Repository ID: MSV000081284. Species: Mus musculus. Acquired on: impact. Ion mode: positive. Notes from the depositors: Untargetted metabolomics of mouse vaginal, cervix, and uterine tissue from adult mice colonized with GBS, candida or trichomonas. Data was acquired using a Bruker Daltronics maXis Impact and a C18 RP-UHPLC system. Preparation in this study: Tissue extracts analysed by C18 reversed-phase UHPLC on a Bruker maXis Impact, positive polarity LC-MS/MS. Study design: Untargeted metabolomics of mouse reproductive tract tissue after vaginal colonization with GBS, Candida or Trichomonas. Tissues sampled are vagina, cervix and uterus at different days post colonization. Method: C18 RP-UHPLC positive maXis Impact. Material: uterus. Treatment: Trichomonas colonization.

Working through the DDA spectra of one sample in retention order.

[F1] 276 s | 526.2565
high (above 30% of base peak): [219.174 [C15H23O+]]
mid (5-30%): [179.049 / 220.178 / 233.063 / 291.066 [C10H15N2O6S+] / 308.093 [C10H18N3O6S+] / 482.338]
Interpretation: Ion C25H40N3O7S+, likely [M+H]+ of C25H39N3O7S; structure open. Class: Carboxylic acids and derivatives.
Chance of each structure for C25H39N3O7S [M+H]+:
CC(C)(C)c1cc(CSCC(NC(=O)CCC(N)C(=O)O)C(=O)NCC(=O)O)cc(C(C)(C)C)c1O: 0.30
other: 0.70

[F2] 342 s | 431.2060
high (above 30% of base peak): [119.086 [C9H11+] / 133.065 [C9H9O+] / 135.081 [C9H11O+]]
mid (5-30%): [105.070 [C8H9+] / 107.086 [C8H11+] / 120.090 / 129.054 / 134.069 / 136.084 / 147.067]
low (below 5%): [178.057 / 233.078]
Interpretation: Tentative composition C24H31O7+.

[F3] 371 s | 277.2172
high (above 30% of base peak): [79.055 [C6H7+] / 91.054 [C7H7+] / 93.071 [C7H9+] / 107.086 [C8H11+] / 121.101 [C9H13+]]
mid (5-30%): [77.037 / 81.071 [C6H9+] / 95.050 [C6H7O+] / 95.087 / 105.045 / 105.071 [C8H9+] / 109.101 [C8H13+] / 119.085 / 133.102 [C10H13+] / 135.118 [C10H15+] / 147.117 [C11H15+] / 149.132 / 154.942]
Interpretation: Ion formula C18H29O2+; adduct and structure open.

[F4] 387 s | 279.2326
high (above 30% of base peak): [67.055 [C5H7+] / 81.071 [C6H9+] / 95.086 [C7H11+] / 109.102 [C8H13+]]
mid (5-30%): [79.055 [C6H7+] / 82.074 / 93.070 [C7H9+] / 96.089 / 107.086 [C8H11+] / 121.102 [C9H13+] / 123.118 [C9H15+] / 131.087 [C10H11+] / 133.103 [C10H13+] / 135.117 [C10H15+] / 147.117 [C11H15+] / 149.133 [C11H17+] / 173.132 / 224.128]
Interpretation: Lipid FA 18:3 (C18H30O2, [M+H]+), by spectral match.

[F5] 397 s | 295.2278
high (above 30% of base peak): [91.055 [C7H7+] / 93.071 [C7H9+] / 95.086 [C7H11+] / 105.070 [C8H9+] / 107.086 [C8H11+] / 109.102 [C8H13+] / 119.087 [C9H11+] / 135.117 [C10H15+] / 151.113 [C10H15O+] / 153.129 [C10H17O+] / 161.134 [C12H17+] / 163.111 / 179.144 [C12H19O+] / 277.216 [C18H29O2+ (H2O lost)]]
mid (5-30%): [67.055 [C5H7+] / 79.055 [C6H7+] / 81.070 [C6H9+] / 121.102 [C9H13+]]
Interpretation: Ion formula C18H31O3+; adduct and structure open.

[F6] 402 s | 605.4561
high (above 30% of base peak): [605.457 [precursor]]
mid (5-30%): [93.070 [C7H9+] / 95.086 [C7H11+] / 105.070 [C8H9+] / 107.086 [C8H11+] / 119.086 [C9H11+] / 121.102 [C9H13+] / 129.070 [C10H9+] / 131.086 [C10H11+] / 133.102 [C10H13+] / 143.085 [C11H11+] / 145.102 [C11H13+] / 157.103 [C12H13+] / 163.149 [C12H19+] / 175.150 / 183.117 [C14H15+] / 303.232 [C20H31O2+] / 587.443]
Interpretation: Ion formula C40H61O4+; adduct and structure open.

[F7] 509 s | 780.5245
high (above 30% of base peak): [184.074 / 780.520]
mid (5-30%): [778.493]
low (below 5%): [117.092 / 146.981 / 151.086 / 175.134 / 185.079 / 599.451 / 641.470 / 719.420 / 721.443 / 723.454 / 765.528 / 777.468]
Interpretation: Unknown.

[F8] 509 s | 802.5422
high (above 30% of base peak): [184.074 [C5H15NO4P+] / 802.536 [precursor]]
mid (5-30%): [185.076 / 621.450 [C33H66O8P+] / 745.443]
Interpretation: Level 3: PC 38:8 | C46H76NO8P | [M+H]+.

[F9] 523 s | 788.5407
high (above 30% of base peak): [184.074 [C5H15NO4P+]]
mid (5-30%): [185.077 / 605.550 [C39H73O4+] / 606.553 / 788.541 [precursor]]
Interpretation: Ion C42H79NO10P+, likely [M+H]+ of C42H78NO10P; structure open.

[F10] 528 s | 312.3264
high (above 30% of base peak): [312.326 [precursor]]
mid (5-30%): [88.076 [C4H10NO+] / 184.886]
low (below 5%): [89.079]
Interpretation: Ion formula C20H42NO+; adduct and structure open.
Chance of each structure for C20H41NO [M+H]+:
4-hexadecylmorpholine, CCCCCCCCCCCCCCCCN1CCOCC1: 0.11
other: 0.89
